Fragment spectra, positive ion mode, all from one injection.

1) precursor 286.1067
    moz = 65.0393 h = 41 ion = C5H5+
    moz = 107.0494 h = 76 ion = C7H7O+ (loss of C9H9NO3)
    moz = 111.0443 h = 120 ion = C6H7O2+ (loss of C10H9NO2)
    moz = 121.0284 h = 1000 ion = C7H5O2+ (loss of C9H11NO2)
    moz = 135.0439 h = 29
    moz = 151.0388 h = 500 ion = C8H7O3+ (loss of C8H9NO)
    moz = 254.0809 h = 22
    moz = 286.1073 h = 165 ion = precursor
Result: The ion is C16H16NO4+. Confidence 0.95. CE 27.5.

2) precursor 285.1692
    moz = 55.0550 h = 139 ion = C4H7+
    moz = 57.0343 h = 367 ion = C3H5O+
    moz = 67.0549 h = 331 ion = C5H7+
    moz = 79.0548 h = 271 ion = C6H7+
    moz = 81.0340 h = 669 ion = C5H5O+
    moz = 81.0704 h = 371 ion = C6H9+
    moz = 83.0496 h = 158 ion = C5H7O+
    moz = 83.0861 h = 236 ion = C6H11+
    moz = 85.0289 h = 558 ion = C4H5O2+
    moz = 91.0546 h = 377 ion = C7H7+ (loss of C8H18O5)
    moz = 93.0704 h = 185 ion = C7H9+ (loss of C8H16O5)
    moz = 95.0495 h = 359 ion = C6H7O+ (loss of C9H18O4)
    moz = 95.0860 h = 185 ion = C7H11+ (loss of C8H14O5)
    moz = 105.0702 h = 267 ion = C8H9+ (loss of C7H16O5)
    moz = 107.0494 h = 1000 ion = C7H7O+ (loss of C8H18O4)
    moz = 111.0806 h = 148 ion = C7H11O+ (loss of C8H14O4)
    moz = 119.0857 h = 231 ion = C9H11+ (loss of C6H14O5)
    moz = 143.0489 h = 147 ion = C10H7O+ (loss of C5H18O4)
    moz = 147.1165 h = 217 ion = C11H15+ (loss of C4H10O5)
    moz = 157.1008 h = 130 ion = C12H13+ (loss of C3H12O5)
    moz = 175.1115 h = 185 ion = C12H15O+ (loss of C3H10O4)
    moz = 193.1221 h = 659 ion = C12H17O2+ (loss of C3H8O3)
    moz = 211.1326 h = 498 ion = C12H19O3+ (loss of C3H6O2)
    moz = 229.0490 h = 304
    moz = 254.1152 h = 155
    moz = 257.0441 h = 254
    moz = 269.1171 h = 239
    moz = 285.1699 h = 751 ion = precursor
Result: Likely formula C15H24O5 ([M+H]+, ion C15H25O5+). Confidence 0.71. CE 27.5.
Possible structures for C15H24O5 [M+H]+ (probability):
  O=C(CCCCCCCc1ccco1)OCC(O)CO (in silico) (11%)
  CCC=CCC1C(=O)CCC1CC(=O)OCC(O)CO (10%)
  something else (79%)

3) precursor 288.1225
    moz = 79.0547 h = 56 ion = C6H7+
    moz = 81.0340 h = 21
    moz = 103.0544 h = 44 ion = C8H7+ (loss of C8H11NO4)
    moz = 105.0701 h = 776 ion = C8H9+ (loss of C8H9NO4)
    moz = 109.0286 h = 54 ion = C6H5O2+ (loss of C10H13NO2)
    moz = 122.0964 h = 37
    moz = 126.0311 h = 95
    moz = 141.0543 h = 109 ion = C7H9O3+ (loss of C9H9NO)
    moz = 148.0752 h = 29
    moz = 157.0494 h = 91 ion = C7H9O4+ (loss of C9H9N)
    moz = 167.0336 h = 1000 ion = C8H7O4+ (loss of C8H11N)
    moz = 288.1224 h = 532 ion = precursor
Result: The ion is C16H18NO4+. Confidence 0.99. CE 27.5.

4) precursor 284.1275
    moz = 70.0657 h = 84 ion = C4H8N+
    moz = 105.0703 h = 41 ion = C8H9+ (loss of C9H9NO3)
    moz = 112.0759 h = 76 ion = C6H10NO+ (loss of C11H8O2)
    moz = 118.0652 h = 138 ion = C8H8N+ (loss of C9H10O3)
    moz = 140.0703 h = 27 ion = C7H10NO2+ (loss of C10H8O)
    moz = 146.0599 h = 266 ion = C9H8NO+ (loss of C8H10O2)
    moz = 147.0679 h = 31 ion = C9H9NO+•
    moz = 162.0546 h = 22 ion = C9H8NO2+ (loss of C8H10O)
    moz = 163.0392 h = 21 ion = C9H7O3+ (loss of C8H11N)
    moz = 167.0855 h = 76 ion = C13H11+ (loss of C4H7NO3)
    moz = 176.0704 h = 50 ion = C10H10NO2+ (loss of C7H8O)
    moz = 177.0683 h = 35
    moz = 178.0866 h = 184 ion = C10H12NO2+ (loss of C7H6O)
    moz = 179.0850 h = 62 ion = C14H11+ (loss of C3H7NO3)
    moz = 181.0642 h = 23 ion = C13H9O+ (loss of C4H9NO2)
    moz = 189.0698 h = 43 ion = C15H9+ (loss of C2H9NO3)
    moz = 195.0801 h = 189 ion = C14H11O+ (loss of C3H7NO2)
    moz = 207.0802 h = 156 ion = C15H11O+ (loss of C2H7NO2)
    moz = 221.0594 h = 22 ion = C15H9O2+ (loss of C2H9NO)
    moz = 223.0750 h = 192 ion = C15H11O2+ (loss of C2H7NO)
    moz = 224.0813 h = 25
    moz = 235.0749 h = 193 ion = C16H11O2+ (loss of CH7NO)
    moz = 239.1483 h = 22
    moz = 252.0772 h = 25
    moz = 255.1013 h = 103 ion = C16H15O3+ (loss of CH3N)
    moz = 266.1381 h = 28
    moz = 267.1011 h = 66 ion = C17H15O3+ (loss of NH3)
    moz = 284.1276 h = 1000 ion = precursor
Result: The ion is C17H18NO3+. Confidence 1.00. CE 27.5.

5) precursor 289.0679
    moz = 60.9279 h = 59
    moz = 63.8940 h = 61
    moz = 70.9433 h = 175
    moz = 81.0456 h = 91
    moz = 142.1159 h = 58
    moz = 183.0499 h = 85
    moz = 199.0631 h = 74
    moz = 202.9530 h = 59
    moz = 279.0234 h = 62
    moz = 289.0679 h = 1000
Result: No confident match or formula. CE 27.5.

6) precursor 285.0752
    moz = 69.0341 h = 20
    moz = 81.0341 h = 14
    moz = 81.0704 h = 23
    moz = 83.0858 h = 14
    moz = 85.0287 h = 16
    moz = 91.0545 h = 14
    moz = 105.0702 h = 17
    moz = 128.0342 h = 32
    moz = 153.0338 h = 14
    moz = 209.0229 h = 345
    moz = 224.0464 h = 536 ion = C14H8O3+•
    moz = 225.0503 h = 15
    moz = 239.0702 h = 82 ion = C15H11O3+ (loss of CH2O2)
    moz = 242.0569 h = 37
    moz = 253.0845 h = 19
    moz = 256.0369 h = 27
    moz = 267.0647 h = 685 ion = C16H11O4+ (loss of H2O)
    moz = 285.0753 h = 1000 ion = precursor
Result: Likely formula C16H12O5 ([M+H]+, ion C16H13O5+). Confidence 0.97. CE 27.5.

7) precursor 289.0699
    moz = 68.9977 h = 35
    moz = 69.0341 h = 32
    moz = 81.0341 h = 29
    moz = 85.0288 h = 38
    moz = 97.0285 h = 29
    moz = 99.0443 h = 62
    moz = 107.0493 h = 715 ion = C7H7O+ (loss of C8H6O5)
    moz = 109.0287 h = 34
    moz = 111.0441 h = 41 ion = C6H7O2+ (loss of C9H6O4)
    moz = 121.0285 h = 138 ion = C7H5O2+ (loss of C8H8O4)
    moz = 123.0440 h = 29 ion = C7H7O2+ (loss of C8H6O4)
    moz = 127.0390 h = 127 ion = C6H7O3+ (loss of C9H6O3)
    moz = 135.0440 h = 60 ion = C8H7O2+ (loss of C7H6O4)
    moz = 139.0383 h = 33 ion = C7H7O3+ (loss of C8H6O3)
    moz = 149.0231 h = 706 ion = C8H5O3+ (loss of C7H8O3)
    moz = 153.0180 h = 1000 ion = C7H5O4+ (loss of C8H8O2)
    moz = 163.0384 h = 33 ion = C9H7O3+ (loss of C6H6O3)
    moz = 167.0336 h = 77 ion = C8H7O4+ (loss of C7H6O2)
    moz = 169.0645 h = 57 ion = C12H9O+ (loss of C3H4O5)
    moz = 195.0284 h = 103 ion = C9H7O5+ from *C1Oc2cc(O)cc(O)c2C(=O)C1O
    moz = 197.0593 h = 65 ion = C13H9O2+ (loss of C2H4O4)
    moz = 215.0699 h = 639 ion = C13H11O3+ (loss of C2H2O3)
    moz = 216.0730 h = 40
    moz = 242.0570 h = 30
    moz = 243.0648 h = 575 ion = C14H11O4+ (loss of CH2O2)
    moz = 244.0676 h = 34
    moz = 271.0596 h = 178 ion = C15H11O5+ (loss of H2O)
    moz = 289.0700 h = 145 ion = precursor
Result: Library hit: Dihydrokaempferol; C15H12O6; [M+H]+; c1(O)cc(O)cc2c1C(=O)C(O)C(c1ccc(O)cc1)O2. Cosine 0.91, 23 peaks. CE 27.5.

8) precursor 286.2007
    moz = 55.0550 h = 24 ion = C4H7+
    moz = 57.0706 h = 89 ion = C4H9+
    moz = 58.0660 h = 19 ion = C3H8N+
    moz = 67.0549 h = 52 ion = C5H7+
    moz = 68.0502 h = 76 ion = C4H6N+
    moz = 69.0706 h = 34 ion = C5H9+
    moz = 70.0294 h = 18 ion = C3H4NO+
    moz = 71.0862 h = 115 ion = C5H11+
    moz = 81.0704 h = 57 ion = C6H9+
    moz = 84.0448 h = 15 ion = C4H6NO+
    moz = 85.1016 h = 69 ion = C6H13+
    moz = 86.0605 h = 59 ion = C4H8NO+
    moz = 88.0398 h = 26 ion = C3H6NO2+ (loss of C12H22O2)
    moz = 95.0859 h = 74 ion = C7H11+ (loss of C8H17NO4)
    moz = 96.0447 h = 44 ion = C5H6NO+ (loss of C10H22O3)
    moz = 98.0600 h = 16 ion = C5H8NO+ (loss of C10H20O3)
    moz = 114.0550 h = 19 ion = C5H8NO2+ (loss of C10H20O2)
    moz = 116.0343 h = 27 ion = C4H6NO3+ (loss of C11H22O)
    moz = 124.0756 h = 16 ion = C7H10NO+ (loss of C8H18O3)
    moz = 132.0653 h = 68 ion = C5H10NO3+ (loss of C10H18O)
    moz = 155.1427 h = 27 ion = C10H19O+ (loss of C5H9NO3)
    moz = 194.1900 h = 25 ion = C13H24N+ (loss of C2H4O4)
    moz = 210.1858 h = 17 ion = C13H24NO+ (loss of C2H4O3)
    moz = 222.1848 h = 58 ion = C14H24NO+ (loss of CH2O2 + H2O)
    moz = 240.1954 h = 200 ion = C14H26NO2+ (loss of CH2O2)
    moz = 256.1902 h = 15 ion = C14H26NO3+ (loss of CH2O)
    moz = 268.1903 h = 45 ion = C15H26NO3+ (loss of H2O)
    moz = 286.2007 h = 1000 ion = precursor
Result: The ion is C15H28NO4+. Confidence 0.99. CE 27.5.

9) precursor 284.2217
    moz = 55.0550 h = 83 ion = C4H7+
    moz = 57.0707 h = 36 ion = C4H9+
    moz = 67.0549 h = 27 ion = C5H7+
    moz = 69.0341 h = 43 ion = C4H5O+
    moz = 69.0705 h = 88 ion = C5H9+
    moz = 69.8790 h = 30
    moz = 70.0656 h = 14 ion = C4H8N+
    moz = 71.0860 h = 17 ion = C5H11+
    moz = 81.0704 h = 27 ion = C6H9+
    moz = 83.0495 h = 15 ion = C5H7O+
    moz = 83.0860 h = 34 ion = C6H11+
    moz = 84.0813 h = 20 ion = C5H10N+
    moz = 85.0289 h = 25 ion = C4H5O2+ (loss of C12H25NO)
    moz = 86.0605 h = 252 ion = C4H8NO+ (loss of C12H22O2)
    moz = 87.0445 h = 113 ion = C4H7O2+ (loss of C12H23NO)
    moz = 94.0654 h = 34 ion = C6H8N+ (loss of C10H22O3)
    moz = 95.0857 h = 24 ion = C7H11+ (loss of C9H19NO3)
    moz = 97.1013 h = 34 ion = C7H13+ (loss of C9H17NO3)
    moz = 98.0605 h = 21 ion = C5H8NO+ (loss of C11H22O2)
    moz = 112.0759 h = 147 ion = C6H10NO+ (loss of C10H20O2)
    moz = 170.1897 h = 23 ion = C11H24N+ (loss of C5H6O3)
    moz = 182.1901 h = 45 ion = C12H24N+ (loss of C4H6O3)
    moz = 198.1848 h = 118 ion = C12H24NO+ (loss of C4H6O2)
    moz = 206.1907 h = 28 ion = C14H24N+ (loss of C2H6O3)
    moz = 220.2060 h = 29 ion = C15H26N+ (loss of CH2O2 + H2O)
    moz = 238.2165 h = 48 ion = C15H28NO+ (loss of CH2O2)
    moz = 266.2110 h = 58 ion = C16H28NO2+ (loss of H2O)
    moz = 284.2214 h = 1000 ion = precursor
Result: The ion is C16H30NO3+. Confidence 0.99. CE 27.5.

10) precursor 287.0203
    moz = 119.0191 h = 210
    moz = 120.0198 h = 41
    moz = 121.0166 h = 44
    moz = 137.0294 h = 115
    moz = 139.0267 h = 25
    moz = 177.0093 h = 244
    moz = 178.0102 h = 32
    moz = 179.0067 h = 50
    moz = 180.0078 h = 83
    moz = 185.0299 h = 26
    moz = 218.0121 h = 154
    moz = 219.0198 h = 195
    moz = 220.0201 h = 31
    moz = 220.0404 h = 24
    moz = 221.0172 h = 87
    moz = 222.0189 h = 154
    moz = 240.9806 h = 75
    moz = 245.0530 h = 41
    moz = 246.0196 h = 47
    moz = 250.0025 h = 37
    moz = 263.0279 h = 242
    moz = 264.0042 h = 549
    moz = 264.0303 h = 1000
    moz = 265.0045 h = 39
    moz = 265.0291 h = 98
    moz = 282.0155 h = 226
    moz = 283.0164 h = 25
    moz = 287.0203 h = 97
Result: Not annotated. CE 27.5.

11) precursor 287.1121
    moz = 69.0341 h = 59 ion = C4H5O+
    moz = 70.0658 h = 65
    moz = 85.0290 h = 249 ion = C4H5O2+
    moz = 91.0546 h = 76 ion = C7H7+ (loss of C6H12O7)
    moz = 93.0702 h = 71 ion = C7H9+ (loss of C6H10O7)
    moz = 95.0494 h = 49 ion = C6H7O+ (loss of C7H12O6)
    moz = 97.0287 h = 84 ion = C5H5O2+ (loss of C8H14O5)
    moz = 103.0392 h = 55 ion = C4H7O3+ (loss of C9H12O4)
    moz = 105.0340 h = 71 ion = C7H5O+ (loss of C6H14O6)
    moz = 107.0492 h = 50 ion = C7H7O+ (loss of C6H12O6)
    moz = 109.0285 h = 56 ion = C6H5O2+ (loss of C7H14O5)
    moz = 121.0649 h = 487 ion = C8H9O+ (loss of C5H10O6)
    moz = 123.0439 h = 48 ion = C7H7O2+ (loss of C6H12O5)
    moz = 125.0598 h = 264 ion = C7H9O2+ (loss of C6H10O5)
    moz = 135.0799 h = 64 ion = C9H11O+ (loss of C4H8O6)
    moz = 137.0596 h = 1000 ion = C8H9O2+ (loss of C5H10O5)
    moz = 149.0596 h = 810 ion = C9H9O2+ (loss of C4H10O5)
    moz = 161.0594 h = 149 ion = C10H9O2+ (loss of C3H10O5)
    moz = 163.0754 h = 67 ion = C10H11O2+ (loss of C3H8O5)
    moz = 165.0549 h = 49 ion = C9H9O3+ (loss of C4H10O4)
    moz = 167.0702 h = 565 ion = C9H11O3+ (loss of C4H8O4)
    moz = 187.0749 h = 60 ion = C12H11O2+ (loss of CH8O5)
    moz = 191.0699 h = 242 ion = C11H11O3+ (loss of C2H8O4)
    moz = 215.0702 h = 60 ion = C13H11O3+ (loss of H8O4)
    moz = 221.0818 h = 65 ion = C12H13O4+ (loss of CH6O3)
    moz = 233.0796 h = 101
    moz = 251.0905 h = 79
    moz = 287.1092 h = 234
Result: Likely formula C13H18O7 ([M+H]+, ion C13H19O7+). Confidence 0.99. CE 27.5.
Possible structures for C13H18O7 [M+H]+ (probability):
  Cc1cc(O)c(C2OC(CO)C(O)C(O)C2O)c(O)c1 (30%)
  Cc1cc(O)cc(OC2OC(CO)C(O)C(O)C2O)c1 (6%)
  Cc1cc(OC2C(O)OC(CO)C(O)C2O)ccc1O (3%)
  something else (61%)

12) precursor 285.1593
    moz = 79.0549 h = 37
    moz = 81.0704 h = 85
    moz = 105.0338 h = 54
    moz = 105.0703 h = 32
    moz = 130.0651 h = 107 ion = C9H8N+ (loss of C8H13NO2)
    moz = 144.0806 h = 115 ion = C10H10N+ (loss of C7H11NO2)
    moz = 146.0599 h = 53
    moz = 156.0810 h = 34 ion = C11H10N+ (loss of C6H11NO2)
    moz = 167.0727 h = 82
    moz = 168.0806 h = 371 ion = C12H10N+ (loss of C5H11NO2)
    moz = 170.0961 h = 32 ion = C12H12N+ (loss of C5H9NO2)
    moz = 180.0805 h = 423 ion = C13H10N+ (loss of C4H11NO2)
    moz = 182.0964 h = 50 ion = C13H12N+ (loss of C4H9NO2)
    moz = 188.0703 h = 52 ion = C11H10NO2+ (loss of C6H11N)
    moz = 193.0880 h = 84
    moz = 194.0960 h = 104 ion = C14H12N+ (loss of C3H9NO2)
    moz = 207.1038 h = 30
    moz = 208.1119 h = 255 ion = C15H14N+ (loss of C2H7NO2)
    moz = 212.0710 h = 29 ion = C13H10NO2+ (loss of C4H11N)
    moz = 212.1435 h = 52 ion = C15H18N+ (loss of C2H3NO2)
    moz = 213.0788 h = 35
    moz = 222.1275 h = 175 ion = C16H16N+ (loss of CH5NO2)
    moz = 237.1123 h = 37
    moz = 238.0839 h = 36
    moz = 250.1227 h = 34
    moz = 253.1078 h = 54
    moz = 268.1326 h = 1000 ion = C17H18NO2+ (loss of NH3)
    moz = 285.1584 h = 92 ion = precursor
Result: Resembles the [M+H]+ spectrum of Spiro[cyclohexane-1,1'-[1H]pyrido[3,4-b]indole], 2',3',4',9'-tetrahydro- (c1ccc2c3c([nH]c2c1)C1(CCCCC1)NCC3, m/z 241.1699); the precursor differs by +CO2. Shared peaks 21, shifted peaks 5. So [M+H]+ of C17H20N2O2. Treat the relationship as a lead only. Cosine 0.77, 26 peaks. CE 27.5.

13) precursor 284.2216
    moz = 57.0707 h = 99 ion = C4H9+
    moz = 67.0549 h = 26 ion = C5H7+
    moz = 69.0341 h = 48 ion = C4H5O+
    moz = 69.0705 h = 26
    moz = 71.0862 h = 113 ion = C5H11+
    moz = 79.0547 h = 12
    moz = 81.0704 h = 53 ion = C6H9+
    moz = 82.0657 h = 28
    moz = 84.0811 h = 34
    moz = 85.1016 h = 62 ion = C6H13+ (loss of C10H17NO3)
    moz = 87.0445 h = 64 ion = C4H7O2+ (loss of C12H23NO)
    moz = 94.0655 h = 24
    moz = 95.0859 h = 61 ion = C7H11+ (loss of C9H19NO3)
    moz = 112.0758 h = 522 ion = C6H10NO+ (loss of C10H20O2)
    moz = 113.0791 h = 12
    moz = 130.0862 h = 130 ion = C6H12NO2+ (loss of C10H18O)
    moz = 150.0912 h = 11
    moz = 155.1428 h = 14 ion = C10H19O+ (loss of C6H11NO2)
    moz = 198.1850 h = 42
    moz = 266.2108 h = 21
    moz = 284.2215 h = 1000 ion = precursor
Result: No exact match. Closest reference: GABA-C10:0, CCCCCCCCCC(=O)NCCCC(=O)O ([M+H]+ 258.2064), shifted by +26.0157 (+C2H2). 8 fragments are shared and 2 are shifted. Likely C16H29NO3, observed as [M+H]+. Reads as C2H2 more (two carbons and a double bond). Treat the relationship as a lead only. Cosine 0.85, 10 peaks. CE 27.5.

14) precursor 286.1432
    moz = 107.0493 h = 1000 ion = C7H7O+ hydroxybenzyl
    moz = 115.0543 h = 52 ion = C9H7+ (loss of C8H13NO3)
    moz = 131.0492 h = 24 ion = C9H7O+ (loss of C8H13NO2)
    moz = 137.0596 h = 73 ion = C8H9O2+ (loss of C9H11NO)
    moz = 143.0489 h = 87 ion = C10H7O+ (loss of C7H13NO2)
    moz = 145.0646 h = 69 ion = C10H9O+ (loss of C7H11NO2)
    moz = 160.0517 h = 26
    moz = 175.0750 h = 136 ion = C11H11O2+ (loss of C6H9NO)
    moz = 191.0854 h = 33 ion = C15H11+ (loss of C2H9NO3)
    moz = 194.0725 h = 30
    moz = 209.0959 h = 74 ion = C15H13O+ (loss of C2H7NO2)
    moz = 237.0907 h = 116 ion = C16H13O2+ (loss of CH7NO)
    moz = 254.0943 h = 24
    moz = 269.1167 h = 366 ion = C17H17O3+ (loss of NH3)
    moz = 286.1432 h = 601 ion = precursor
Result: [M+H]+, C17H19NO3, COc1cc2c(cc1O)C(Cc1ccc(O)cc1)NCC2, Coclaurine [level 2]. CE 27.5.

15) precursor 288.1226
    moz = 121.0285 h = 33
    moz = 141.0544 h = 31
    moz = 151.0388 h = 1000 ion = C8H7O3+ (loss of C8H11NO)
    moz = 270.1121 h = 94 ion = C16H16NO3+ (loss of H2O)
Result: Ion formula probably C16H18NO4+. Confidence 0.85. CE 27.5.

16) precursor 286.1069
    moz = 121.0285 h = 25
    moz = 141.0545 h = 32
    moz = 151.0388 h = 1000 ion = C8H7O3+ (loss of C8H9NO)
    moz = 152.0421 h = 22
    moz = 153.0179 h = 24
Result: Ion formula probably C16H16NO4+. Confidence 0.84. CE 27.5.

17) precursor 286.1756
    moz = 69.0341 h = 22
    moz = 70.0658 h = 1000 ion = C4H8N+
    moz = 84.0813 h = 151 ion = C5H10N+
    moz = 85.0290 h = 59 ion = C4H5O2+
    moz = 97.0289 h = 29
    moz = 101.1077 h = 27
    moz = 106.0655 h = 33
    moz = 107.0706 h = 26
    moz = 112.0759 h = 990 ion = C6H10NO+ (loss of C7H14N2O3)
    moz = 124.0756 h = 34
    moz = 140.0704 h = 383 ion = C7H10NO2+ (loss of C6H14N2O2)
    moz = 268.1653 h = 26
    moz = 286.1758 h = 605 ion = precursor
Result: Likely formula C13H23N3O4 ([M+H]+, ion C13H24N3O4+). Confidence 0.96. CE 27.5.

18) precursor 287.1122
    moz = 55.0185 h = 51 ion = C3H3O+
    moz = 57.0341 h = 40 ion = C3H5O+
    moz = 69.0341 h = 53 ion = C4H5O+
    moz = 85.0289 h = 256 ion = C4H5O2+
    moz = 91.0546 h = 48 ion = C7H7+ (loss of C6H12O7)
    moz = 93.0703 h = 67 ion = C7H9+ (loss of C6H10O7)
    moz = 95.0495 h = 49 ion = C6H7O+ (loss of C7H12O6)
    moz = 97.0287 h = 76 ion = C5H5O2+ (loss of C8H14O5)
    moz = 103.0394 h = 48 ion = C4H7O3+ (loss of C9H12O4)
    moz = 109.0287 h = 42 ion = C6H5O2+ (loss of C7H14O5)
    moz = 109.0650 h = 40 ion = C7H9O+ (loss of C6H10O6)
    moz = 121.0648 h = 517 ion = C8H9O+ (loss of C5H10O6)
    moz = 125.0597 h = 247 ion = C7H9O2+ (loss of C6H10O5)
    moz = 135.0805 h = 58 ion = C9H11O+ (loss of C4H8O6)
    moz = 137.0231 h = 43 ion = C7H5O3+ (loss of C6H14O4)
    moz = 137.0596 h = 1000 ion = C8H9O2+ (loss of C5H10O5)
    moz = 149.0596 h = 829 ion = C9H9O2+ (loss of C4H10O5)
    moz = 161.0593 h = 98 ion = C10H9O2+ (loss of C3H10O5)
    moz = 163.0750 h = 43 ion = C10H11O2+ (loss of C3H8O5)
    moz = 165.0550 h = 38
    moz = 167.0701 h = 553 ion = C9H11O3+ (loss of C4H8O4)
    moz = 187.0749 h = 37
    moz = 191.0701 h = 307 ion = C11H11O3+ (loss of C2H8O4)
    moz = 215.0696 h = 71 ion = C13H11O3+ (loss of H8O4)
    moz = 221.0806 h = 104 ion = C12H13O4+ (loss of CH6O3)
    moz = 233.0810 h = 140 ion = C13H13O4+ (loss of 3 H2O)
    moz = 251.0911 h = 69 ion = C13H15O5+ (loss of 2 H2O)
    moz = 287.1086 h = 213
Result: Likely formula C13H18O7 ([M+H]+, ion C13H19O7+). Confidence 0.99. CE 27.5.
Possible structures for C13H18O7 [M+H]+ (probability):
  Cc1cc(O)c(C2OC(CO)C(O)C(O)C2O)c(O)c1 (30%)
  Cc1cc(O)cc(OC2OC(CO)C(O)C(O)C2O)c1 (6%)
  Cc1cc(OC2C(O)OC(CO)C(O)C2O)ccc1O (3%)
  something else (61%)

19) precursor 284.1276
    moz = 70.0658 h = 36
    moz = 112.0758 h = 21
    moz = 150.0545 h = 30
    moz = 189.0695 h = 645 ion = C15H9+ (loss of C2H9NO3)
    moz = 190.0731 h = 29
    moz = 217.0645 h = 1000 ion = C16H9O+ (loss of CH9NO2)
    moz = 218.0680 h = 54
    moz = 249.0907 h = 326 ion = C17H13O2+ (loss of H2O + NH3)
    moz = 266.1172 h = 291 ion = C17H16NO2+ (loss of H2O)
    moz = 284.1284 h = 24 ion = precursor
Result: Likely formula C17H17NO3 ([M+H]+, ion C17H18NO3+). Class: Aporphines. Confidence 0.79. CE 27.5.

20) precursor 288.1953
    moz = 57.0707 h = 97 ion = C4H9+
    moz = 67.0549 h = 59 ion = C5H7+
    moz = 69.0706 h = 164 ion = C5H9+
    moz = 70.0657 h = 76 ion = C4H8N+
    moz = 71.0862 h = 31
    moz = 81.0704 h = 112 ion = C6H9+
    moz = 83.0860 h = 46 ion = C6H11+
    moz = 88.0761 h = 97 ion = C4H10NO+
    moz = 91.0546 h = 74 ion = C7H7+ (loss of C11H19NO2)
    moz = 93.0703 h = 132 ion = C7H9+ (loss of C11H17NO2)
    moz = 95.0495 h = 80 ion = C6H7O+ (loss of C12H19NO)
    moz = 95.0859 h = 22
    moz = 102.0915 h = 26
    moz = 103.0545 h = 83 ion = C8H7+ (loss of C10H19NO2)
    moz = 106.0866 h = 81 ion = C4H12NO2+ (loss of C14H14)
    moz = 107.0857 h = 46 ion = C8H11+ (loss of C10H15NO2)
    moz = 109.0650 h = 48 ion = C7H9O+ (loss of C11H17NO)
    moz = 109.1014 h = 105 ion = C8H13+ (loss of C10H13NO2)
    moz = 112.0757 h = 40 ion = C6H10NO+ (loss of C12H16O)
    moz = 121.0648 h = 1000 ion = C8H9O+ (loss of C10H17NO)
    moz = 123.1168 h = 132 ion = C9H15+ (loss of C9H11NO2)
    moz = 125.1324 h = 71 ion = C9H17+ (loss of C9H9NO2)
    moz = 138.0912 h = 25
    moz = 151.1115 h = 71 ion = C10H15O+ (loss of C8H11NO)
    moz = 164.0704 h = 191 ion = C9H10NO2+ (loss of C9H16)
    moz = 168.1386 h = 50 ion = C10H18NO+ (loss of C8H8O)
    moz = 270.2784 h = 31
    moz = 288.1955 h = 467 ion = precursor
Result: The ion is C18H26NO2+. Confidence 1.00. CE 27.5.

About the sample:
Species named by the depositors: Houttuynia cordata
Mass spectrometer: Q Exactive
Dataset: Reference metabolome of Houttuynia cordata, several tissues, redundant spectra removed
